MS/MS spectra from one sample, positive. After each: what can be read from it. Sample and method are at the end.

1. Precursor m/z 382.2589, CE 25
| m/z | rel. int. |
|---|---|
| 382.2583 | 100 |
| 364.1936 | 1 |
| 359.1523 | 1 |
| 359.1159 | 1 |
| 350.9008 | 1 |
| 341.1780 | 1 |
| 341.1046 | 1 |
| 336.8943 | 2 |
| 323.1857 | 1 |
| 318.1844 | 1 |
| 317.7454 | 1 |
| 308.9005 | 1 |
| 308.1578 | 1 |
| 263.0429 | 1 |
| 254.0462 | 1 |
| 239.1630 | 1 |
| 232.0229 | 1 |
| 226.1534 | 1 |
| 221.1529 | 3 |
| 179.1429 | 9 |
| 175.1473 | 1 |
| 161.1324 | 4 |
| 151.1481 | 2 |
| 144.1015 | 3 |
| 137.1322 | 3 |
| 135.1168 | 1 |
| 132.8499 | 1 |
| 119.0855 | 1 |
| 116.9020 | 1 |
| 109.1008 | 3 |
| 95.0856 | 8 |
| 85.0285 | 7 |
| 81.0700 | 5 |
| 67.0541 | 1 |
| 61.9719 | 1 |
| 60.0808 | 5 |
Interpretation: acylcarnitine; CAR 14:3;O; C21H35NO5; [M+H]+. The places of the oxygens and of any double bond are not determined.
Annotated peaks: 382.2583: C21H36NO5+ (precursor); 323.1857: C18H27O5+ (C3H9N lost); 179.1429: C12H19O+; 161.1324: C12H17+; 151.1481: C11H19+; 144.1015: C7H14NO2+; 137.1322: C10H17+; 135.1168: C10H15+; 119.0855: C9H11+; 109.1008: C8H13+; 95.0856: C7H11+; 85.0285: C4H5O2+; 81.0700: C6H9+; 67.0541: C5H7+; 60.0808: C3H10N+

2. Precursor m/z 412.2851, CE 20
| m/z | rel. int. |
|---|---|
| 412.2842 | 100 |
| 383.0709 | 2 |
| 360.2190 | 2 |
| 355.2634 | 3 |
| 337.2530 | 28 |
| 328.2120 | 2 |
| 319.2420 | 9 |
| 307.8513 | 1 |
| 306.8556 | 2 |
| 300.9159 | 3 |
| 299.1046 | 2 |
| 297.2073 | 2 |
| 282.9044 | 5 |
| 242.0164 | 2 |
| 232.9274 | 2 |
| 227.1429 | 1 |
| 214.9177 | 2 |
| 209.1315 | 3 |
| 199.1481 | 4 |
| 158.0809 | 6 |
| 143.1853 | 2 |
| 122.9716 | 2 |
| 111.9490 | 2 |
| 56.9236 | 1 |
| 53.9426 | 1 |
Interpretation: The ion is C26H38NO3+. (p = 0.96).
Annotated peaks: 412.2842: C26H38NO3+ (precursor); 355.2634: C24H35O2+ (C2H3NO lost); 337.2530: C24H33O+ (C2H5NO2 lost); 319.2420: C24H31+ (C2H7NO3 lost); 227.1429: C16H19O+ (C10H19NO2 lost); 199.1481: C15H19+; 158.0809: C7H12NO3+

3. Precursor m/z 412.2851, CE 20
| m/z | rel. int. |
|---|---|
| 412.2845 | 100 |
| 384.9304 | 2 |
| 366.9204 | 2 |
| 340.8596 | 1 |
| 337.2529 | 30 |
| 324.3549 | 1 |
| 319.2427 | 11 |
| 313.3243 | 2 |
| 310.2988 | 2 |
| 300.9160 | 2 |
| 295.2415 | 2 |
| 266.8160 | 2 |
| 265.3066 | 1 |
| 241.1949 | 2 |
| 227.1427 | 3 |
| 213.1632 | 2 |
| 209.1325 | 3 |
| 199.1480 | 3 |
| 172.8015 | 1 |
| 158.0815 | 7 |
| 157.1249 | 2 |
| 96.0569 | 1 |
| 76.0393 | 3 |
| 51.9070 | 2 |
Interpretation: Ion C26H38NO3+, likely [M+H-2H2O]+ of C26H41NO5; structure open. (p = 0.91).
Annotated peaks: 412.2845: C26H38NO3+ (precursor); 337.2529: C24H33O+ (C2H5NO2 lost); 319.2427: C24H31+ (C2H7NO3 lost); 241.1949: C18H25+ (C8H13NO3 lost); 227.1427: C16H19O+ (C10H19NO2 lost); 213.1632: C16H21+ (C10H17NO3 lost); 209.1325: C16H17+; 199.1480: C15H19+; 158.0815: C7H12NO3+; 76.0393: C2H6NO2+

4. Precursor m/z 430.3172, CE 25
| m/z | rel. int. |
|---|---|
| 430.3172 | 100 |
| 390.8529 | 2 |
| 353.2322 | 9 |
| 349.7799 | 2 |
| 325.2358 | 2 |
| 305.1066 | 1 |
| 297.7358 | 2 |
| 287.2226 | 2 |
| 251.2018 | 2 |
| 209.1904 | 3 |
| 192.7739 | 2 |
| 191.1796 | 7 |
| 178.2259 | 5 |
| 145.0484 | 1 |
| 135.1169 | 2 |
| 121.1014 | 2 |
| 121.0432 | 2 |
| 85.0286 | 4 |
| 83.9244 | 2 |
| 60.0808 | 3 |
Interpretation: Lipid: CAR 16:1;O2 (C23H43NO6, [M+H]+). The places of the oxygens and of any double bond are not determined.
Annotated peaks: 430.3172: C23H44NO6+ (precursor); 353.2322: C20H33O5+ (C3H11NO lost); 287.2226: C16H31O4+ (C7H13NO2 lost); 251.2018: C16H27O2+ (C7H17NO4 lost); 209.1904: C14H25O+; 191.1796: C14H23+; 135.1169: C10H15+; 121.1014: C9H13+; 85.0286: C4H5O2+; 60.0808: C3H10N+

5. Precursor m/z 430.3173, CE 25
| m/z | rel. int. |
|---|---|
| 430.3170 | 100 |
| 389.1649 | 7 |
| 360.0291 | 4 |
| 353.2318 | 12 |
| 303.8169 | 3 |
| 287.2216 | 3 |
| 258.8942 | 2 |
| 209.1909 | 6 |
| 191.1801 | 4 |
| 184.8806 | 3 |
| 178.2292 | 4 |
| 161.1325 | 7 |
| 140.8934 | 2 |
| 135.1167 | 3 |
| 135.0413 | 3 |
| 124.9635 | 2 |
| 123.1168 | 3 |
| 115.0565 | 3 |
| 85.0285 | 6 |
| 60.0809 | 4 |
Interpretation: [M+H]+ of CAR 16:1;O2, C23H43NO6 (rule-based lipid annotation).
Annotated peaks: 430.3170: C23H44NO6+ (precursor); 353.2318: C20H33O5+ (C3H11NO lost); 287.2216: C16H31O4+ (C7H13NO2 lost); 209.1909: C14H25O+; 191.1801: C14H23+; 161.1325: C12H17+; 135.1167: C10H15+; 123.1168: C9H15+; 85.0285: C4H5O2+; 60.0809: C3H10N+

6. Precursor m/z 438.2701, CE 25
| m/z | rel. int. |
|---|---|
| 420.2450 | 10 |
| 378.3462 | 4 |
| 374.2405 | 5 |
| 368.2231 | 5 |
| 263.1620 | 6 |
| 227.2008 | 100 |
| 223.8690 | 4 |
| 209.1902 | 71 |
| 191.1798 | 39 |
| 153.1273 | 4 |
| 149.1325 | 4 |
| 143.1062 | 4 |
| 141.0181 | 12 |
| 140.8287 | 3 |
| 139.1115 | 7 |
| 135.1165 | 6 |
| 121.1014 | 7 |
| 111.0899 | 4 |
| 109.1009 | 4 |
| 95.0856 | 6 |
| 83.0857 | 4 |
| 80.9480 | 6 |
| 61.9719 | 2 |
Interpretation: Ion C20H40NO9+, likely [M+NH4]+ of C20H36O9; structure open. Likely class: Fatty Acyls. (p = 0.93).
Annotated peaks: 227.2008: C14H27O2+; 209.1902: C14H25O+; 191.1798: C14H23+; 153.1273: C10H17O+; 149.1325: C11H17+; 143.1062: C8H15O2+; 141.0181: C6H5O4+; 139.1115: C9H15O+; 135.1165: C10H15+; 121.1014: C9H13+; 109.1009: C8H13+; 95.0856: C7H11+; 83.0857: C6H11+

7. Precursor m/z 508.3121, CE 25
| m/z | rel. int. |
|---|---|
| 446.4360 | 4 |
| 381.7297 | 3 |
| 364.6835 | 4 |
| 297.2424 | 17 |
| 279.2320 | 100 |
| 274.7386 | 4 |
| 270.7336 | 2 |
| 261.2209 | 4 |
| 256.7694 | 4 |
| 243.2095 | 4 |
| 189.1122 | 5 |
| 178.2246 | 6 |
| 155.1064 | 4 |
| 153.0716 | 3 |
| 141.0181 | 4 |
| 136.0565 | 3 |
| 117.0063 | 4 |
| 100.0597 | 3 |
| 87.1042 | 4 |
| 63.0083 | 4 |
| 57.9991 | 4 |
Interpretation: Ion C24H46NO10+, likely [M+NH4]+ of C24H42O10; structure open. Likely class: Fatty Acyls. (p = 0.94).
Structure candidates for C24H42O10 [M+NH4]+, most likely first: 12-Hydroxy-13-O-glucuronoside-octadec-9Z-enoate, CCCCCC(O)C(CC=CCCCCCCCC(=O)O)OC1OC(C(=O)O)C(O)C(O)C1O, p=10%; 12-O-Glucuronoside-13-hydroxyoctadec-9Z-enoate, CCCCCC(OC1OC(C(=O)O)C(O)C(O)C1O)C(O)CC=CCCCCCCCC(=O)O, p=10%; 9-Hydroxy-10-O-glucuronoside-12Z-octadecenoate, CCCCCC=CCC(OC1OC(C(=O)O)C(O)C(O)C1O)C(O)CCCCCCCC(=O)O, p=10%; 10-Hydroxy-octadec-12Z-enoate-9-glucuronide, CCCCCC=CCC(O)C(CCCCCCCC(=O)O)OC1OC(C(=O)O)C(O)C(O)C1O, p=3%; not listed, p=67%
Annotated peaks: 297.2424: C18H33O3+; 279.2320: C18H31O2+; 189.1122: C9H17O4+; 141.0181: C6H5O4+

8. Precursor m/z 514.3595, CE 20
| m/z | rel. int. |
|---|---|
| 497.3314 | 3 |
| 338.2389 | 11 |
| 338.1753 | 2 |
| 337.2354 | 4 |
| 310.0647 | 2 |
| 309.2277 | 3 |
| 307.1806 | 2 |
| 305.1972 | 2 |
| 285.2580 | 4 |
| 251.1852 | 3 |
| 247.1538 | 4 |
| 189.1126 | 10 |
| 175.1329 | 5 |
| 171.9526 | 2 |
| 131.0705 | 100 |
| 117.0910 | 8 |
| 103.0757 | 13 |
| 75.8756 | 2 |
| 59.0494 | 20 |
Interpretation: Ion C24H52NO10+, likely [M+NH4]+ of C24H48O10; structure open. (p = 0.95).
Structure candidates for C24H48O10 [M+NH4]+, most likely first: CC(O)COC(C)COC(C)COC(C)COC(C)COC(C)COC(C)COC(C)C(=O)O (in silico), p=16%; CC(O)COC(C)COC(C)COC(C)C(=O)OC(C)COC(C)COC(C)COC(C)CO, p=8%; CC(O)COC(C)COC(C)COC(C)COC(C)COC(C)COC(C)COCCC(=O)O, p=4%; not listed, p=72%
Annotated peaks: 189.1126: C9H17O4+; 175.1329: C9H19O3+; 131.0705: C6H11O3+; 117.0910: C6H13O2+; 103.0757: C5H11O2+; 59.0494: C3H7O+

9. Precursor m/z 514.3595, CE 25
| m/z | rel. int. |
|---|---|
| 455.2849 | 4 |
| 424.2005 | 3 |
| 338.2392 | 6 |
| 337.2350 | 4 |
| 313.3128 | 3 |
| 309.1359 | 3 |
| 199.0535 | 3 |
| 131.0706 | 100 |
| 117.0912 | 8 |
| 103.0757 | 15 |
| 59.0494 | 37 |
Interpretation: Ion C24H52NO10+, likely [M+NH4]+ of C24H48O10; structure open. (p = 0.96).
Structure candidates for C24H48O10 [M+NH4]+, most likely first: CC(O)COC(C)COC(C)COC(C)COC(C)COC(C)COC(C)COC(C)C(=O)O (in silico), p=16%; CC(O)COC(C)COC(C)COC(C)C(=O)OC(C)COC(C)COC(C)COC(C)CO, p=8%; CC(O)COC(C)COC(C)COC(C)COC(C)COC(C)COC(C)COCCC(=O)O, p=4%; not listed, p=72%
Annotated peaks: 455.2849: C21H43O10+ (C3H9N lost); 131.0706: C6H11O3+; 117.0912: C6H13O2+; 103.0757: C5H11O2+; 59.0494: C3H7O+

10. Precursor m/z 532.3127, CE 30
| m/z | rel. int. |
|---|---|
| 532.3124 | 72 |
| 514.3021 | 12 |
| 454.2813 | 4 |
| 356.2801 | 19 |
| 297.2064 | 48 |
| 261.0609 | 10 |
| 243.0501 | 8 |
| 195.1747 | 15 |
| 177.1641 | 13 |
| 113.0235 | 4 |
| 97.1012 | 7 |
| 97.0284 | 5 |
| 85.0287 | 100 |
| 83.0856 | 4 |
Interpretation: The ion is C26H46NO10+. (p = 0.97).
Annotated peaks: 532.3124: C26H46NO10+ (precursor); 514.3021: C26H44NO9+ (H2O lost); 356.2801: C20H38NO4+ (C6H8O6 lost); 297.2064: C17H29O4+; 261.0609: C10H13O8+; 243.0501: C10H11O7+; 195.1747: C13H23O+; 177.1641: C13H21+; 97.1012: C7H13+; 97.0284: C5H5O2+; 85.0287: C4H5O2+

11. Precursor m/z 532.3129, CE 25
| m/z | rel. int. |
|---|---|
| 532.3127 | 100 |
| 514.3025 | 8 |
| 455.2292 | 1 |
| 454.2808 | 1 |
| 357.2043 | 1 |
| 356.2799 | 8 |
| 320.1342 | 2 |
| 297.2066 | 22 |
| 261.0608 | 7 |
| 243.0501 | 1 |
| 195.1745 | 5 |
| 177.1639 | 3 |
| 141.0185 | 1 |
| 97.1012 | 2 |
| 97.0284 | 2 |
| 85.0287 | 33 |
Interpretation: The ion is C26H46NO10+. (p = 0.97).
Annotated peaks: 532.3127: C26H46NO10+ (precursor); 514.3025: C26H44NO9+ (H2O lost); 356.2799: C20H38NO4+ (C6H8O6 lost); 320.1342: C13H22NO8+; 297.2066: C17H29O4+; 261.0608: C10H13O8+; 243.0501: C10H11O7+; 195.1745: C13H23O+; 177.1639: C13H21+; 97.1012: C7H13+; 97.0284: C5H5O2+; 85.0287: C4H5O2+

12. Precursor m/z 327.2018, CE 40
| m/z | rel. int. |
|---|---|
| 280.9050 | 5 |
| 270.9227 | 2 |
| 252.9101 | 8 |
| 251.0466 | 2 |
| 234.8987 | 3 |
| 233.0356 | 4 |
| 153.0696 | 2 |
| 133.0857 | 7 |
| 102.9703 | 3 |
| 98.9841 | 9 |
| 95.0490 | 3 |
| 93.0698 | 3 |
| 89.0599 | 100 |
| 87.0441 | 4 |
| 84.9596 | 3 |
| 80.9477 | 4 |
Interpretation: heptaethylene glycol, OCCOCCOCCOCCOCCOCCOCCO; C14H30O8, [M+H]+. No standard was run. (p = 0.98).
Structure candidates for C14H30O8 [M+H]+, most likely first: heptaethylene glycol, OCCOCCOCCOCCOCCOCCOCCO, p=98%; not listed, p=2%
Annotated peaks: 133.0857: C6H13O3+ (C8H18O5 lost); 89.0599: C4H9O2+

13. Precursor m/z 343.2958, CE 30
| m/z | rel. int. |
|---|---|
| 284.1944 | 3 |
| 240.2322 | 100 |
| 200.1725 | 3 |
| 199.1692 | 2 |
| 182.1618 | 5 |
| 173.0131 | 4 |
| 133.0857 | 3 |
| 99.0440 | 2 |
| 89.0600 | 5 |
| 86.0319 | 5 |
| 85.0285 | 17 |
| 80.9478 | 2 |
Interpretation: Lauramidopropyl betaine, CCCCCCCCCCCC(=O)NCCC[N+](C)(C)CC(=O)[O-] or a close isomer (C19H39N2O3, [M]+). Likely class: Carboxylic acids and derivatives. (p = 0.93).
Structure candidates for C19H38N2O3 [M]+, most likely first: Lauramidopropyl betaine, CCCCCCCCCCCC(=O)NCCC[N+](C)(C)CC(=O)[O-], p=93%; not listed, p=7%
Annotated peaks: 240.2322: C15H30NO+ (C4H9NO2 lost); 85.0285: C4H5O2+

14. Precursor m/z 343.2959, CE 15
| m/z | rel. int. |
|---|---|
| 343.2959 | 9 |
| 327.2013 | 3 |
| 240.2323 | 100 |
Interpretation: The ion is C19H39N2O3+. Likely class: Carboxylic acids and derivatives. (p = 1.00).
Annotated peaks: 343.2959: C19H39N2O3+ (precursor); 240.2323: C15H30NO+ (C4H9NO2 lost)

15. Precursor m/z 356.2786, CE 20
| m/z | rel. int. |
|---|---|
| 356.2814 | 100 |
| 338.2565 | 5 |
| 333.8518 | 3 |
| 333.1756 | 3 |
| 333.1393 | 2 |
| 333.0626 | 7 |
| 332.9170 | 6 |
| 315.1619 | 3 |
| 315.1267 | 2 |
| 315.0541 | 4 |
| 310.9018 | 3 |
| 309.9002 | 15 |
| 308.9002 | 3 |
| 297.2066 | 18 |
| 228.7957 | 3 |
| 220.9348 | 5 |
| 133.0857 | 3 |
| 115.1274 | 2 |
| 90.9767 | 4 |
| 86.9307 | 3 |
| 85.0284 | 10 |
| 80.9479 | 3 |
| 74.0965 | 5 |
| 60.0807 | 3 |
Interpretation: CAR 13:1, C20H37NO4, [M+H]+; acylcarnitine by its class-specific fragments.
Annotated peaks: 356.2814: C20H38NO4+ (precursor); 297.2066: C17H29O4+ (C3H9N lost); 85.0284: C4H5O2+; 74.0965: C4H12N+; 60.0807: C3H10N+

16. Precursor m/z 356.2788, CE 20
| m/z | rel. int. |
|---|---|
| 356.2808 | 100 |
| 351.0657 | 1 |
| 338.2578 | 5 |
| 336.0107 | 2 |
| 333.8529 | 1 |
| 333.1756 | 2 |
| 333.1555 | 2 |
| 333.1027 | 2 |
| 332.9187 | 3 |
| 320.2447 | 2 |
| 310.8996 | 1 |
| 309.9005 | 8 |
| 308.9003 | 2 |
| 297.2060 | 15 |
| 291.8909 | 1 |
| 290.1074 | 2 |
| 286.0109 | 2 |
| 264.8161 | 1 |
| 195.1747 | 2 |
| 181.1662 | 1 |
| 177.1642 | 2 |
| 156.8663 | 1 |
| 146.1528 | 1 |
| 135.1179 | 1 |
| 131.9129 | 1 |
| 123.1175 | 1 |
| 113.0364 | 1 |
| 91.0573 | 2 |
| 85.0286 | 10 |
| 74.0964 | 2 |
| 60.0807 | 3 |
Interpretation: Fragments are those of a acylcarnitine. Mass fits CAR 13:1, C20H37NO4, as [M+H]+. Double-bond position and branching are not determined.
Annotated peaks: 356.2808: C20H38NO4+ (precursor); 297.2060: C17H29O4+ (C3H9N lost); 195.1747: C13H23O+ (C7H15NO3 lost); 177.1642: C13H21+ (C7H17NO4 lost); 135.1179: C10H15+; 123.1175: C9H15+; 85.0286: C4H5O2+; 74.0964: C4H12N+; 60.0807: C3H10N+

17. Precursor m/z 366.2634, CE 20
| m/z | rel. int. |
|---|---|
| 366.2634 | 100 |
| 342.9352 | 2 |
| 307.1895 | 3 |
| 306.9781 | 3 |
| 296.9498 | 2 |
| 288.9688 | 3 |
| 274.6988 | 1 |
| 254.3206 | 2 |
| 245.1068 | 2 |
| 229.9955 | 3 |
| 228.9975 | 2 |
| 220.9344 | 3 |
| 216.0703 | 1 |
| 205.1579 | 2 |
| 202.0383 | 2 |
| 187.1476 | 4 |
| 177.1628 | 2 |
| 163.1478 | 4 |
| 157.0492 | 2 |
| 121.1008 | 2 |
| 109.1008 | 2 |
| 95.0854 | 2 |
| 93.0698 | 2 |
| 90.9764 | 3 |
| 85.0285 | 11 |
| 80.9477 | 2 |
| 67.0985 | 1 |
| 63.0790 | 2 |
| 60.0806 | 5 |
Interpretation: [M+H]+ of CAR 14:3, C21H35NO4 (rule-based lipid annotation).
Annotated peaks: 366.2634: C21H36NO4+ (precursor); 187.1476: C14H19+ (C7H17NO4 lost); 163.1478: C12H19+; 157.0492: C7H9O4+; 121.1008: C9H13+; 109.1008: C8H13+; 95.0854: C7H11+; 93.0698: C7H9+; 85.0285: C4H5O2+; 60.0806: C3H10N+

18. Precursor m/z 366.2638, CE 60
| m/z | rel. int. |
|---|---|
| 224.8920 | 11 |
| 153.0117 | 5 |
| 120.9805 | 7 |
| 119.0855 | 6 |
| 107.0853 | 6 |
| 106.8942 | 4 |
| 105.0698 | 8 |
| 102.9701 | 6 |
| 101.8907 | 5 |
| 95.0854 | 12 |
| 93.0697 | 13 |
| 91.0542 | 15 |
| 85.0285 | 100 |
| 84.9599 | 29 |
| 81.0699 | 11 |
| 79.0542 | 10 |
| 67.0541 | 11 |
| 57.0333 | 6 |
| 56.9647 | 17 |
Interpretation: The ion is C21H36NO4+. Likely class: Fatty Acyls. (p = 0.99).
Annotated peaks: 119.0855: C9H11+; 107.0853: C8H11+; 105.0698: C8H9+; 95.0854: C7H11+; 93.0697: C7H9+; 91.0542: C7H7+; 85.0285: C4H5O2+; 81.0699: C6H9+; 79.0542: C6H7+; 67.0541: C5H7+; 57.0333: C3H5O+

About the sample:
Study organism: Homo sapiens
Dataset: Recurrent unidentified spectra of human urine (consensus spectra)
